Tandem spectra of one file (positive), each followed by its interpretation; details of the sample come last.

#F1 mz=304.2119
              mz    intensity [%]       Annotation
         95.0856               24         C7H11+
        125.0598               17        C7H9O2+
        173.1326               92        C13H17+
        191.1431               99       C13H19O+
        209.1538               19 C13H21O2+ (C2H9NO3 lost)
        219.1381               17 C14H19O2+ (CH11NO3 lost)
        223.1694              100 C14H23O2+ (CH7NO3 lost)
        237.1487               24 C14H21O3+ (CH9NO2 lost)
        251.1644               17 C15H23O3+ (2 H2O + NH3 lost)
        269.1750               27 C15H25O4+ (H2O + NH3 lost)
Interpretation: Likely formula C15H26O5 ([M+NH4]+, ion C15H30NO5+). Confidence 0.99. tR 470 s.

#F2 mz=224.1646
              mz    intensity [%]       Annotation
         85.0286               13        C4H5O2+
         86.0319                7
        110.1045                4
        140.1152                4
        152.1072                4 C9H14NO+ (C4H8O lost)
        163.0995                3
        164.1066               21 C10H14NO+ (C3H8O lost)
        178.1221                5 C11H16NO+ (C2H6O lost)
        206.1541               72 C13H20NO+ (H2O lost)
        224.1647              100      precursor
Interpretation: Ion formula C13H22NO2+; adduct and structure open. Confidence 0.99. tR 470 s.

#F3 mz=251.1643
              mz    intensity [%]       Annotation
         81.0701               43          C6H9+
         95.0857               46         C7H11+
        109.1013               47         C8H13+
        163.1117               42 C11H15O+ (C4H8O2 lost)
        173.1327               62 C13H17+ (C2H6O3 lost)
        191.1067               46 C12H15O2+ (C3H8O lost)
        191.1430               55 C13H19O+ (C2H4O2 lost)
        233.1179               51
        233.1539               83 C15H21O2+ (H2O lost)
        251.1644              100      precursor
Interpretation: Ion formula C15H23O3+; adduct and structure open. Confidence 1.00. Possibly an in-source product of F1. tR 472 s.

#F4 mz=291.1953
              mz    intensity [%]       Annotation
         81.0701               45          C6H9+
         95.0856               33         C7H11+
        107.0855               34         C8H11+
        119.0857               40         C9H11+
        123.0806               33        C8H11O+
        133.1014               36        C10H13+
        245.1539               43 C16H21O2+ (C2H6O lost)
        273.1490               56
        273.1849              100 C18H25O2+ (H2O lost)
        291.1953               50      precursor
Interpretation: Ion formula C18H27O3+; adduct and structure open. Confidence 1.00. tR 473 s.

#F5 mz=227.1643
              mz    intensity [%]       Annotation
         81.0701               31          C6H9+
         95.0856               23         C7H11+
        107.0856               31         C8H11+
        131.0857               22 C10H11+ (C3H12O3 lost)
        133.1013               76 C10H13+ (C3H10O3 lost)
        149.1327               37 C11H17+ (C2H6O3 lost)
        163.1484               24 C12H19+ (CH2O2 + H2O lost)
        173.1326               79 C13H17+ (3 H2O lost)
        191.1431               44 C13H19O+ (2 H2O lost)
        209.1538              100 C13H21O2+ (H2O lost)
Interpretation: Ion formula C13H23O3+; adduct and structure open. Confidence 1.00. tR 473 s.

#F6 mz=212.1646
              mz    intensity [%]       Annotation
         81.0701               26          C6H9+
         83.0857               30         C6H11+
         93.0700               26          C7H9+
        107.0856               19         C8H11+
        121.1014               17
        149.1327               63 C11H17+ (CH5NO2 lost)
        166.1592               91 C11H20N+ (CH2O2 lost)
        167.1433               20 C11H19O+ (CH3NO lost)
        194.1538               19 C12H20NO+ (H2O lost)
        212.1646              100      precursor
Interpretation: Ion formula C12H22NO2+; adduct and structure open. Confidence 1.00. tR 474 s.

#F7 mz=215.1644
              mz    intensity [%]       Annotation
         81.0701               38          C6H9+
         83.0857               25         C6H11+
         93.0700               11          C7H9+
         95.0856              100         C7H11+
        109.1013               37         C8H13+
        121.1012               25
        133.1013               12 C10H13+ (C2H10O3 lost)
        151.1482               39 C11H19+ (CH2O2 + H2O lost)
        161.1326               27 C12H17+ (3 H2O lost)
        215.1641               59      precursor
Interpretation: Likely formula C12H22O3 ([M+H]+, ion C12H23O3+). Confidence 0.89. tR 474 s.

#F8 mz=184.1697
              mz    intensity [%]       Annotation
         79.0545               10          C6H7+
         82.0652                3         C5H8N+
        107.0855                8 C8H11+ (C3H11NO lost)
        113.1073                4
        114.0914                9 C6H12NO+ (C5H10 lost)
        124.0842                2
        124.1121               38 C8H14N+ (C3H8O lost)
        152.1071                6
        170.1176               20
        184.1697              100      precursor
Interpretation: Ion formula C11H22NO+; adduct and structure open. Confidence 0.98. tR 474 s.

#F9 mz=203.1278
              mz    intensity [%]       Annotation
         83.0857              100         C6H11+
         93.0700                6          C7H9+
        111.0805               84 C7H11O+ (C3H8O3 lost)
        125.0962                5 C8H13O+ (C2H6O3 lost)
        129.0911                7 C7H13O2+ (C3H6O2 lost)
        139.0755               49 C8H11O2+ (C2H8O2 lost)
        143.1068               18 C8H15O2+ (C2H4O2 lost)
        157.0861               44 C8H13O3+ (C2H6O lost)
        171.1017                9 C9H15O3+ (CH4O lost)
        189.1122               80 C9H17O4+ (CH2 lost)
Interpretation: Likely formula C10H18O4 ([M+H]+, ion C10H19O4+). Class: Fatty Acyls. Confidence 0.99. tR 477 s.
Possible structures for C10H18O4 [M+H]+ (probability): 8-ethoxy-8-oxooctanoic acid, CCOC(=O)CCCCCCC(=O)O 0.18; Dimethyl suberate, COC(=O)CCCCCCC(=O)OC 0.13; Sebacic acid, O=C(O)CCCCCCCCC(=O)O 0.09; COC(=O)CCCCCCCC(=O)O 0.08; none of these 0.52

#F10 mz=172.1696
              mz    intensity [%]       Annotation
        116.1070               18 C6H14NO+ (C4H8 lost)
        130.1590               20 C8H20N+ (C2H2O lost)
        172.1695              100      precursor
Interpretation: Likely formula C10H21NO ([M+H]+, ion C10H22NO+). Class: Carboxylic acids and derivatives. Confidence 0.99. tR 478 s.
Possible structures for C10H21NO [M+H]+ (probability): N,N-Dibutylacetamide, CCCCN(CCCC)C(C)=O 0.39; none of these 0.61

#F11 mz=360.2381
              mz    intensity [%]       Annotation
        229.1589               19       C16H21O+
        247.1695               48      C16H23O2+
        261.1851               25 C17H25O2+ (CH9NO4 lost)
        265.1801               12 C16H25O3+ (C2H9NO3 lost)
        275.1644              100 C17H23O3+ (CH11NO3 lost)
        279.1958               27 C17H27O3+ (CH7NO3 lost)
        289.1799               35 C18H25O3+ (H9NO3 lost)
        293.1747               34 C17H25O4+ (CH9NO2 lost)
        307.1907               82 C18H27O4+ (2 H2O + NH3 lost)
        325.2035               12
Interpretation: Likely formula C18H30O6 ([M+NH4]+, ion C18H34NO6+). Confidence 0.96. tR 479 s.

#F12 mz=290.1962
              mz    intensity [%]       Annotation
         81.0701                9          C6H9+
        111.0441               18        C6H7O2+
        149.1326                7        C11H17+
        167.1432               29       C11H19O+
        177.1274               10       C12H17O+
        195.1380               19 C12H19O2+ (C2H9NO3 lost)
        205.1224               17 C13H17O2+ (CH11NO3 lost)
        223.1330               36 C13H19O3+ (CH9NO2 lost)
        241.1436              100 C13H21O4+ (CH7NO lost)
        255.1592               27 C14H23O4+ (H2O + NH3 lost)
Interpretation: Ion formula C14H28NO5+; adduct and structure open. Confidence 1.00. tR 479 s.

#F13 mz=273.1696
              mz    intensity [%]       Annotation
         81.0701               17          C6H9+
        111.0442               38        C6H7O2+
        149.1327               14        C11H17+
        159.1170               15        C12H15+
        167.1431               53       C11H19O+
        177.1276               16 C12H17O+ (C2H8O4 lost)
        195.1380               30 C12H19O2+ (C2H6O3 lost)
        205.1226               25 C13H17O2+ (CH8O3 lost)
        223.1331               41 C13H19O3+ (CH6O2 lost)
        241.1436              100 C13H21O4+ (CH4O lost)
Interpretation: Likely formula C14H24O5 ([M+H]+, ion C14H25O5+). Confidence 1.00. tR 479 s.

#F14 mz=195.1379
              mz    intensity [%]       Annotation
         79.0545               28          C6H7+
         89.0597               28
         93.0700               43          C7H9+
        107.0856               49 C8H11+ (C4H8O2 lost)
        121.1014               28
        135.1167               32 C10H15+ (C2H4O2 lost)
        139.1117               30 C9H15O+ (C3H4O lost)
        153.1275               29 C10H17O+ (C2H2O lost)
        177.1275               27 C12H17O+ (H2O lost)
        195.1382              100      precursor
Interpretation: Ion formula C12H19O2+; adduct and structure open. May be an in-source fragment. Confidence 1.00. May be an in-source fragment of F12. tR 480 s.

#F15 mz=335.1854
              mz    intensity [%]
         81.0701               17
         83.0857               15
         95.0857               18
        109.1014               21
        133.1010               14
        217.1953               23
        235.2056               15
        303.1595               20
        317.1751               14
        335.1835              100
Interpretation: Unknown. tR 482 s.

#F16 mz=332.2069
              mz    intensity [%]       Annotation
        135.0441                8        C8H7O2+
        167.0704               11       C9H11O3+
        191.1068               22
        205.1224               11      C13H17O2+
        223.1330               31      C13H19O3+
        233.1174               31 C14H17O3+ (C2H13NO3 lost)
        251.1279               27 C14H19O4+ (C2H11NO2 lost)
        265.1436              100 C15H21O4+ (CH9NO2 lost)
        283.1544                6 C15H23O5+ (CH7NO lost)
        297.1722                8
Interpretation: Likely formula C16H26O6 ([M+NH4]+, ion C16H30NO6+). Confidence 1.00. tR 484 s.

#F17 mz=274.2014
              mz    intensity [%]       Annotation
        125.0962                6        C8H13O+
        161.1326               11        C12H17+
        179.1432                5 C12H19O+ (C2H9NO3 lost)
        197.1538               46 C12H21O2+ (C2H7NO2 lost)
        225.1487              100 C13H21O3+ (CH7NO lost)
Interpretation: Ion formula C14H28NO4+; adduct and structure open. Confidence 1.00. tR 484 s.

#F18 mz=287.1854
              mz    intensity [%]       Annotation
         95.0856               14         C7H11+
        107.0857               16         C8H11+
        167.1432               52       C11H19O+
        173.1326               16        C13H17+
        201.1276               17 C14H17O+ (CH10O4 lost)
        209.1537               17 C13H21O2+ (C2H6O3 lost)
        219.1383               23 C14H19O2+ (CH8O3 lost)
        227.1637               14 C13H23O3+ (C2H4O2 lost)
        237.1488               54 C14H21O3+ (CH6O2 lost)
        255.1594              100 C14H23O4+ (CH4O lost)
Interpretation: Likely formula C15H26O5 ([M+H]+, ion C15H27O5+). Confidence 0.99. tR 484 s.

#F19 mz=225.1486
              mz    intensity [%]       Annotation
        105.0699               25          C8H9+
        121.1012               28
        125.0962               29        C8H13O+
        147.1169               95 C11H15+ (C2H6O3 lost)
        161.1326               48 C12H17+ (CH2O2 + H2O lost)
        165.1276               27 C11H17O+ (C2H4O2 lost)
        175.1118               34 C12H15O+ (CH6O2 lost)
        193.1224               72 C12H17O2+ (CH4O lost)
        197.1537               72 C12H21O2+ (CO lost)
        225.1487              100      precursor
Interpretation: Ion formula C13H21O3+; adduct and structure open. Confidence 1.00. Co-elutes with F17, which gives this ion as a fragment: possibly formed in the source. tR 484 s.

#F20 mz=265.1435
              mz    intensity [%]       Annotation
         93.0700               14          C7H9+
         95.0858               14         C7H11+
        121.1014               17
        159.1171               14        C12H15+
        191.1063               20 C12H15O2+ (C3H6O2 lost)
        205.1225               32 C13H17O2+ (C2H4O2 lost)
        219.1385               15 C14H19O2+ (CH2O2 lost)
        233.1164               19 C14H17O3+ (CH4O lost)
        247.1693               31
        265.1421              100      precursor
Interpretation: Ion formula C15H21O4+; adduct and structure open. Confidence 1.00. Possibly an in-source product of F16. tR 485 s.

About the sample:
Instrument: Q Exactive
Preparation in this study: Dissolved organic matter, solid-phase extracted (PPL); LC-MS/MS on Q Exactive, positive mode.
Material: dissolved organic matter
Method: Q Exactive, positive mode, MS2
Title: DOM Interlab-LCMS Lab1
Tags: DOM, Interlab compariso
MassIVE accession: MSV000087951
